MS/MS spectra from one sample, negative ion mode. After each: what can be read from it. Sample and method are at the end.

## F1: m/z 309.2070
picco 70.9483 int. 5
picco 71.0501 int. 5 = C4H7O-
picco 97.0659 int. 3
picco 111.0815 int. 36 = C7H11O-
picco 137.0973 int. 10 = C9H13O-
picco 153.1274 int. 2
picco 169.1233 int. 6 = C10H17O2-
picco 171.1024 int. 13 = C9H15O3-
picco 181.1230 int. 3
picco 197.1181 int. 100 = C11H17O3-
picco 198.1219 int. 6
picco 199.1345 int. 4
picco 209.1543 int. 14
picco 211.1334 int. 13
picco 223.1694 int. 5
picco 225.1495 int. 7 = C13H21O3-
picco 227.1288 int. 5 = C12H19O4-
picco 233.1543 int. 4
picco 251.1655 int. 10 = C15H23O3-
picco 263.2009 int. 5
picco 265.1809 int. 5 = C16H25O3-
picco 291.1958 int. 34
picco 292.2009 int. 2
picco 302.9612 int. 2
picco 309.2064 int. 47 = precursor
Annotation?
Ion formula C18H29O4-; adduct and structure open. Estimated probability 1.00. Energy setting: 27.5.

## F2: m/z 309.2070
picco 57.0343 int. 6 = C3H5O-
picco 59.0136 int. 5 = C2H3O2-
picco 73.0293 int. 3
picco 83.0501 int. 2
picco 97.0660 int. 7 = C6H9O-
picco 111.0815 int. 3
picco 123.0817 int. 8 = C8H11O-
picco 125.0973 int. 38 = C8H13O-
picco 137.0974 int. 6 = C9H13O-
picco 139.1129 int. 11 = C9H15O-
picco 151.0758 int. 3
picco 152.0842 int. 3
picco 153.0921 int. 20 = C9H13O2-
picco 155.1078 int. 100 = C9H15O2-
picco 156.1103 int. 5
picco 165.0921 int. 14 = C10H13O2-
picco 171.1019 int. 7
picco 183.1026 int. 37 = C10H15O3-
picco 183.1382 int. 4
picco 185.1176 int. 4
picco 193.1590 int. 2
picco 209.1542 int. 5
picco 247.2068 int. 17 = C17H27O-
picco 265.2170 int. 9
picco 273.1856 int. 2
picco 281.2103 int. 2
picco 291.1964 int. 25
picco 292.1984 int. 2
picco 309.2059 int. 40 = precursor
Which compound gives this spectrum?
Ion formula C18H29O4-; adduct and structure open. Estimated probability 1.00. Energy setting: 27.5.

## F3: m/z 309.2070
picco 67.0190 int. 2
picco 71.0502 int. 5 = C4H7O-
picco 80.0268 int. 10 = C5H4O-•
picco 81.0345 int. 6 = C5H5O-
picco 83.0502 int. 34 = C5H7O-
picco 84.0217 int. 15
picco 95.0503 int. 3
picco 97.0657 int. 6 = C6H9O-
picco 99.0814 int. 8 = C6H11O-
picco 109.0662 int. 4
picco 113.0972 int. 3
picco 115.0763 int. 4 = C6H11O2-
picco 123.0450 int. 5 = C7H7O2-
picco 125.0971 int. 6 = C8H13O-
picco 127.1129 int. 6 = C8H15O-
picco 137.0972 int. 56 = C9H13O-
picco 139.1127 int. 9 = C9H15O-
picco 151.1127 int. 5 = C10H15O-
picco 153.0919 int. 8 = C9H13O2-
picco 153.1283 int. 3
picco 155.1078 int. 61 = C9H15O2-
picco 156.1112 int. 3
picco 167.1080 int. 4 = C10H15O2-
picco 171.1028 int. 49 = C9H15O3-
picco 172.1060 int. 2
picco 193.1234 int. 29 = C12H17O2-
picco 194.1267 int. 3
picco 209.1180 int. 4 = C12H17O3-
picco 211.1333 int. 5
picco 247.2068 int. 7 = C17H27O-
picco 263.2009 int. 7
picco 265.2169 int. 6
picco 273.1867 int. 3
picco 291.1966 int. 100 = C18H27O3-
picco 292.2001 int. 11
picco 309.2068 int. 80 = precursor
Identity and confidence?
Ion formula C18H29O4-; adduct and structure open. Estimated probability 1.00. Energy setting: 27.5.

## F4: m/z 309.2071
picco 59.0137 int. 3
picco 69.0346 int. 2
picco 81.0344 int. 4
picco 83.0137 int. 10 = C4H3O2-
picco 83.0501 int. 4 = C5H7O-
picco 97.0657 int. 5 = C6H9O-
picco 111.0813 int. 3
picco 123.0451 int. 4 = C7H7O2-
picco 123.0813 int. 3
picco 125.0604 int. 2
picco 125.0969 int. 10 = C8H13O-
picco 139.1128 int. 10 = C9H15O-
picco 151.1118 int. 2
picco 163.1134 int. 7 = C11H15O-
picco 165.1287 int. 15 = C11H17O-
picco 167.1073 int. 6 = C10H15O2-
picco 171.1024 int. 5 = C9H15O3-
picco 181.1228 int. 4
picco 191.1073 int. 3
picco 193.1593 int. 6
picco 209.1181 int. 47 = C12H17O3-
picco 210.1212 int. 4
picco 247.2065 int. 14
picco 263.2011 int. 2
picco 265.2169 int. 3
picco 273.1862 int. 3
picco 291.1965 int. 100 = C18H27O3-
picco 292.2000 int. 10
picco 309.2068 int. 37 = precursor
What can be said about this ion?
Ion formula C18H29O4-; adduct and structure open. Likely class: Fatty Acyls. Estimated probability 1.00. Energy setting: 27.5.

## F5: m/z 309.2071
picco 57.0344 int. 4 = C3H5O-
picco 59.0137 int. 8 = C2H3O2-
picco 69.0345 int. 2
picco 70.9448 int. 4
picco 71.0500 int. 5 = C4H7O-
picco 107.0867 int. 18 = C8H11-
picco 119.0867 int. 26 = C9H11-
picco 125.0969 int. 7 = C8H13O-
picco 137.0970 int. 5 = C9H13O-
picco 155.1077 int. 2
picco 162.9385 int. 2
picco 171.1026 int. 83 = C9H15O3-
picco 172.1057 int. 5
picco 175.1493 int. 5 = C13H19-
picco 183.1022 int. 7 = C10H15O3-
picco 185.1181 int. 9 = C10H17O3-
picco 229.1962 int. 22 = C17H25-
picco 236.9176 int. 2
picco 261.1863 int. 19 = C17H25O2-
picco 263.2015 int. 4 = C17H27O2-
picco 273.1586 int. 4
picco 273.1859 int. 42 = C18H25O2-
picco 274.1894 int. 6
picco 279.1964 int. 9 = C17H27O3-
picco 291.1965 int. 63 = C18H27O3-
picco 292.1993 int. 5
picco 309.2069 int. 100 = precursor
Best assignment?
Ion formula C18H29O4-; adduct and structure open. Estimated probability 1.00. Energy setting: 27.5.

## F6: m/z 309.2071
picco 57.0343 int. 1 = C3H5O-
picco 62.9959 int. 1
picco 86.9023 int. 1
picco 97.0660 int. 1 = C6H9O-
picco 123.0814 int. 2 = C8H11O-
picco 125.0971 int. 6 = C8H13O-
picco 127.1128 int. 2 = C8H15O-
picco 137.0971 int. 2 = C9H13O-
picco 139.1125 int. 2 = C9H15O-
picco 141.0924 int. 2 = C8H13O2-
picco 153.0919 int. 1 = C9H13O2-
picco 171.1024 int. 5 = C9H15O3-
picco 199.0978 int. 6 = C10H15O4-
picco 200.1049 int. 6
picco 201.1130 int. 5 = C10H17O4-
picco 213.1129 int. 1 = C11H17O4-
picco 237.7825 int. 1
picco 247.2067 int. 7 = C17H27O-
picco 263.2009 int. 1
picco 265.2171 int. 1
picco 273.1862 int. 2 = C18H25O2-
picco 291.1968 int. 17 = C18H27O3-
picco 292.2016 int. 1
picco 295.9975 int. 1
picco 309.2070 int. 100 = precursor
Identity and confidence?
Ion formula C18H29O4-; adduct and structure open. Estimated probability 1.00. Energy setting: 27.5.

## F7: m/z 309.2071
picco 59.0137 int. 3 = C2H3O2-
picco 68.9899 int. 1
picco 69.0345 int. 6 = C4H5O-
picco 71.0137 int. 2
picco 83.0501 int. 1
picco 93.0348 int. 2 = C6H5O-
picco 95.0503 int. 45 = C6H7O-
picco 107.0503 int. 1
picco 108.0580 int. 3
picco 167.1073 int. 2
picco 171.1029 int. 1
picco 179.1440 int. 2 = C12H19O-
picco 181.1239 int. 2
picco 183.1391 int. 27 = C11H19O2-
picco 195.1393 int. 13 = C12H19O2-
picco 205.1237 int. 5 = C13H17O2-
picco 211.1341 int. 24 = C12H19O3-
picco 212.1364 int. 1
picco 221.1554 int. 2
picco 223.1342 int. 25 = C13H19O3-
picco 229.1955 int. 3
picco 235.1717 int. 2
picco 247.1734 int. 1
picco 247.2049 int. 2
picco 256.1310 int. 2
picco 261.1851 int. 7
picco 269.9686 int. 1
picco 273.1855 int. 17
picco 274.1880 int. 1
picco 279.1965 int. 17 = C17H27O3-
picco 291.1968 int. 44 = C18H27O3-
picco 292.2000 int. 4
picco 309.2071 int. 100 = precursor
What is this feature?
Ion formula C18H29O4-; adduct and structure open. Estimated probability 1.00. Energy setting: 27.5.

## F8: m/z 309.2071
picco 57.0345 int. 2 = C3H5O-
picco 59.0137 int. 1 = C2H3O2-
picco 64.0262 int. 1
picco 69.9367 int. 1
picco 69.9408 int. 3
picco 73.0295 int. 1 = C3H5O2-
picco 83.0502 int. 1 = C5H7O-
picco 97.0666 int. 1 = C6H9O-
picco 109.0655 int. 1 = C7H9O-
picco 123.0816 int. 1 = C8H11O-
picco 125.0606 int. 1 = C7H9O2-
picco 125.0974 int. 7 = C8H13O-
picco 127.1131 int. 2 = C8H15O-
picco 137.0972 int. 1 = C9H13O-
picco 141.0920 int. 1 = C8H13O2-
picco 153.0923 int. 2 = C9H13O2-
picco 155.1082 int. 2 = C9H15O2-
picco 171.1027 int. 5 = C9H15O3-
picco 175.0155 int. 1
picco 183.1389 int. 1 = C11H19O2-
picco 185.1188 int. 1
picco 199.0975 int. 5 = C10H15O4-
picco 200.1052 int. 7
picco 201.1127 int. 6
picco 211.1685 int. 1
picco 227.1320 int. 1
picco 247.2066 int. 6 = C17H27O-
picco 263.2027 int. 1 = C17H27O2-
picco 265.2171 int. 2 = C17H29O2-
picco 273.1861 int. 2 = C18H25O2-
picco 291.1967 int. 18 = C18H27O3-
picco 292.2018 int. 1
picco 309.2069 int. 100 = precursor
Annotation?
Ion formula C18H29O4-; adduct and structure open. Estimated probability 1.00. Energy setting: 27.5.

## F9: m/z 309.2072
picco 57.0345 int. 2 = C3H5O-
picco 59.0137 int. 2 = C2H3O2-
picco 79.9572 int. 2
picco 96.9601 int. 16
picco 99.0083 int. 1
picco 107.0868 int. 1 = C8H11-
picco 137.0971 int. 2 = C9H13O-
picco 139.1128 int. 3 = C9H15O-
picco 151.0399 int. 1
picco 151.0760 int. 3 = C9H11O2-
picco 152.0838 int. 2
picco 155.1076 int. 1 = C9H15O2-
picco 167.1076 int. 4 = C10H15O2-
picco 171.1025 int. 1 = C9H15O3-
picco 179.1437 int. 1
picco 183.1025 int. 1 = C10H15O3-
picco 185.1180 int. 2 = C10H17O3-
picco 193.1598 int. 1 = C13H21O-
picco 199.1333 int. 1
picco 209.1549 int. 4 = C13H21O2-
picco 211.1348 int. 1
picco 213.1129 int. 3
picco 214.1192 int. 3
picco 218.8555 int. 1
picco 227.1284 int. 1
picco 240.1357 int. 4
picco 247.2069 int. 2 = C17H27O-
picco 263.2595 int. 1
picco 265.1799 int. 1
picco 265.2133 int. 1
picco 267.1674 int. 1
picco 273.1879 int. 1
picco 277.2167 int. 3
picco 291.1968 int. 26 = C18H27O3-
picco 292.1998 int. 3
picco 309.2065 int. 100 = precursor
What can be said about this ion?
Ion formula C18H29O4-; adduct and structure open. Estimated probability 1.00. Energy setting: 27.5.

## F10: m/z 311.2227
picco 57.0343 int. 2 = C3H5O-
picco 59.0137 int. 1 = C2H3O2-
picco 69.0347 int. 1
picco 81.0344 int. 1
picco 83.0502 int. 1
picco 97.0293 int. 2 = C5H5O2-
picco 97.0654 int. 1
picco 99.0815 int. 3 = C6H11O-
picco 100.0289 int. 1
picco 113.0971 int. 3 = C7H13O-
picco 121.1021 int. 1 = C9H13-
picco 125.0971 int. 3 = C8H13O-
picco 127.1126 int. 2 = C8H15O-
picco 139.1130 int. 10 = C9H15O-
picco 155.1073 int. 1
picco 163.1130 int. 1
picco 165.1285 int. 1
picco 167.1079 int. 1
picco 169.1245 int. 1
picco 171.1027 int. 36 = C9H15O3-
picco 172.1049 int. 2
picco 181.1240 int. 1
picco 183.1388 int. 1 = C11H19O2-
picco 185.1176 int. 4
picco 193.1232 int. 16 = C12H17O2-
picco 194.1267 int. 1
picco 197.1174 int. 1
picco 201.1134 int. 2 = C10H17O4-
picco 211.1339 int. 12 = C12H19O3-
picco 211.9580 int. 1
picco 249.2210 int. 1
picco 275.2012 int. 2
picco 277.1615 int. 1
picco 293.2123 int. 26 = C18H29O3-
picco 294.2158 int. 3
picco 311.2225 int. 100 = precursor
Which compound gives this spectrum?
Ion formula C18H31O4-; adduct and structure open. Likely class: Fatty Acyls. Estimated probability 1.00. Energy setting: 27.5.

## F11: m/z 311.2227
picco 57.0345 int. 1 = C3H5O-
picco 58.0056 int. 1
picco 59.0137 int. 1 = C2H3O2-
picco 83.0502 int. 1 = C5H7O-
picco 93.0061 int. 1
picco 99.0817 int. 3 = C6H11O-
picco 111.0813 int. 1 = C7H11O-
picco 113.0972 int. 3 = C7H13O-
picco 125.0975 int. 1 = C8H13O-
picco 127.1128 int. 1
picco 129.0921 int. 7 = C7H13O2-
picco 139.1127 int. 4 = C9H15O-
picco 155.1079 int. 1
picco 167.1445 int. 1 = C11H19O-
picco 169.1229 int. 3 = C10H17O2-
picco 171.1028 int. 15 = C9H15O3-
picco 172.1066 int. 1
picco 181.1233 int. 4 = C11H17O2-
picco 183.1389 int. 3 = C11H19O2-
picco 185.1181 int. 2 = C10H17O3-
picco 193.1233 int. 5 = C12H17O2-
picco 197.1186 int. 11 = C11H17O3-
picco 199.1344 int. 5 = C11H19O3-
picco 201.1133 int. 1 = C10H17O4-
picco 211.1339 int. 20 = C12H19O3-
picco 212.1385 int. 1
picco 275.2017 int. 2 = C18H27O2-
picco 293.2123 int. 25 = C18H29O3-
picco 294.2159 int. 3
picco 311.2228 int. 100 = precursor
Which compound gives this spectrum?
Ion formula C18H31O4-; adduct and structure open. Estimated probability 1.00. Energy setting: 27.5.

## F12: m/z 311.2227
picco 57.0343 int. 1
picco 99.0816 int. 1
picco 113.0972 int. 2
picco 121.1023 int. 2
picco 125.0969 int. 1
picco 139.1129 int. 5 = C9H15O-
picco 171.1027 int. 14 = C9H15O3-
picco 177.1279 int. 2
picco 193.1234 int. 7 = C12H17O2-
picco 195.1396 int. 1
picco 197.1191 int. 1
picco 211.1341 int. 6 = C12H19O3-
picco 249.2223 int. 2 = C17H29O-
picco 293.2123 int. 51 = C18H29O3-
picco 294.2159 int. 5
picco 311.2226 int. 100 = precursor
Best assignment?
Ion formula C18H31O4-; adduct and structure open. Likely class: Fatty Acyls. Estimated probability 1.00. Energy setting: 27.5.

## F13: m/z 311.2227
picco 59.0138 int. 3
picco 121.1023 int. 4 = C9H13-
picco 125.0973 int. 4 = C8H13O-
picco 127.1132 int. 3
picco 137.0974 int. 3
picco 138.1009 int. 2
picco 139.1128 int. 36 = C9H15O-
picco 140.1164 int. 2
picco 171.1026 int. 89 = C9H15O3-
picco 172.1061 int. 8
picco 173.1078 int. 7
picco 181.1235 int. 3
picco 186.1223 int. 2
picco 201.1133 int. 19 = C10H17O4-
picco 211.1342 int. 4 = C12H19O3-
picco 275.2017 int. 13 = C18H27O2-
picco 293.2121 int. 30 = C18H29O3-
picco 294.2144 int. 2
picco 311.2224 int. 100 = precursor
Identity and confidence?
Ion formula C18H31O4-; adduct and structure open. Likely class: Fatty Acyls. Estimated probability 1.00. Energy setting: 27.5.

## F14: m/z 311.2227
picco 121.1023 int. 3
picco 125.0971 int. 5 = C8H13O-
picco 127.1131 int. 7 = C8H15O-
picco 139.1130 int. 17 = C9H15O-
picco 155.1080 int. 2
picco 171.1026 int. 100 = C9H15O3-
picco 172.1060 int. 5
picco 183.1028 int. 5 = C10H15O3-
picco 185.1184 int. 9 = C10H17O3-
picco 201.1133 int. 18 = C10H17O4-
picco 275.2015 int. 8
picco 293.2123 int. 16 = C18H29O3-
picco 311.2227 int. 99 = precursor
What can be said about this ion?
Ion formula C18H31O4-; adduct and structure open. Estimated probability 1.00. Energy setting: 27.5.

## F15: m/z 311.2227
picco 52.9345 int. 1
picco 57.0344 int. 2 = C3H5O-
picco 59.0136 int. 1
picco 94.8833 int. 1
picco 97.0662 int. 1
picco 107.0862 int. 1
picco 125.0972 int. 1
picco 127.1131 int. 1
picco 139.1125 int. 1
picco 141.1281 int. 2 = C9H17O-
picco 165.0917 int. 1
picco 171.1028 int. 38 = C9H15O3-
picco 172.1063 int. 2
picco 183.1028 int. 2 = C10H15O3-
picco 263.2010 int. 4
picco 275.2013 int. 9
picco 293.2123 int. 29 = C18H29O3-
picco 294.2156 int. 3
picco 311.2227 int. 100 = precursor
What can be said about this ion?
Ion formula C18H31O4-; adduct and structure open. Estimated probability 1.00. Energy setting: 27.5.

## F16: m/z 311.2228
picco 57.0344 int. 2
picco 71.0087 int. 2
picco 97.0659 int. 1
picco 99.0813 int. 1
picco 113.0971 int. 2
picco 121.1021 int. 2
picco 125.0971 int. 3 = C8H13O-
picco 127.1126 int. 4 = C8H15O-
picco 129.0923 int. 2 = C7H13O2-
picco 133.0993 int. 1
picco 137.0969 int. 1
picco 139.1128 int. 11 = C9H15O-
picco 155.1078 int. 3 = C9H15O2-
picco 171.1026 int. 54 = C9H15O3-
picco 172.1060 int. 3
picco 181.1236 int. 3 = C11H17O2-
picco 183.1024 int. 5 = C10H15O3-
picco 185.1181 int. 9 = C10H17O3-
picco 197.1179 int. 6 = C11H17O3-
picco 199.1342 int. 2
picco 201.1133 int. 8 = C10H17O4-
picco 211.1343 int. 8 = C12H19O3-
picco 235.1592 int. 1
picco 249.2237 int. 1
picco 275.2016 int. 5 = C18H27O2-
picco 293.2122 int. 17 = C18H29O3-
picco 294.2147 int. 2
picco 311.2228 int. 100 = precursor
Identity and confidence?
Ion formula C18H31O4-; adduct and structure open. Estimated probability 1.00. Energy setting: 27.5.

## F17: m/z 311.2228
picco 57.0344 int. 1 = C3H5O-
picco 59.0137 int. 2 = C2H3O2-
picco 71.0140 int. 1
picco 81.0348 int. 1
picco 83.0504 int. 1 = C5H7O-
picco 85.0659 int. 2 = C5H9O-
picco 95.0505 int. 1
picco 97.0662 int. 1
picco 99.0817 int. 1
picco 109.0658 int. 1
picco 111.0814 int. 1
picco 115.0766 int. 1 = C6H11O2-
picco 127.0766 int. 1
picco 129.0921 int. 1 = C7H13O2-
picco 179.1441 int. 1
picco 181.1245 int. 1
picco 183.1391 int. 5 = C11H19O2-
picco 191.1716 int. 1
picco 195.1391 int. 21 = C12H19O2-
picco 196.1428 int. 1
picco 263.2014 int. 2
picco 275.1995 int. 2
picco 276.2042 int. 1
picco 291.1978 int. 1
picco 293.2125 int. 12 = C18H29O3-
picco 294.2160 int. 1
picco 309.2080 int. 1
picco 311.2228 int. 100 = precursor
What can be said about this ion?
Ion formula C18H31O4-; adduct and structure open. Likely class: Fatty Acyls. Estimated probability 1.00. Energy setting: 27.5.

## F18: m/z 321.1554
picco 55.0187 int. 1
picco 57.0343 int. 1
picco 59.0138 int. 24 = C2H3O2-
picco 71.0138 int. 16 = C3H3O2-
picco 72.9930 int. 2 = C2HO3-
picco 73.0294 int. 3 = C3H5O2-
picco 83.0139 int. 3 = C4H3O2-
picco 85.0294 int. 6 = C4H5O2-
picco 87.0088 int. 1
picco 89.0244 int. 4 = C3H5O3-
picco 95.0139 int. 1
picco 99.0089 int. 1
picco 101.0245 int. 8 = C4H5O3-
picco 111.0088 int. 1
picco 113.0244 int. 3 = C5H5O3-
picco 113.0973 int. 6 = C7H13O-
picco 119.0348 int. 1
picco 134.0369 int. 1
picco 141.0922 int. 2 = C8H13O2-
picco 159.1026 int. 38 = C8H15O3-
picco 160.0166 int. 1
picco 160.0399 int. 1
picco 160.1060 int. 1
picco 175.0395 int. 1
picco 193.0498 int. 2
picco 303.1451 int. 2 = C14H23O7-
picco 321.1552 int. 100 = precursor
Best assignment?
Ion formula C14H25O8-; adduct and structure open. Likely class: Fatty Acyls. Estimated probability 1.00. Energy setting: 27.5.

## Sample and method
Source given for the study: Lycium chinense
MS platform: Q Exactive
Dataset: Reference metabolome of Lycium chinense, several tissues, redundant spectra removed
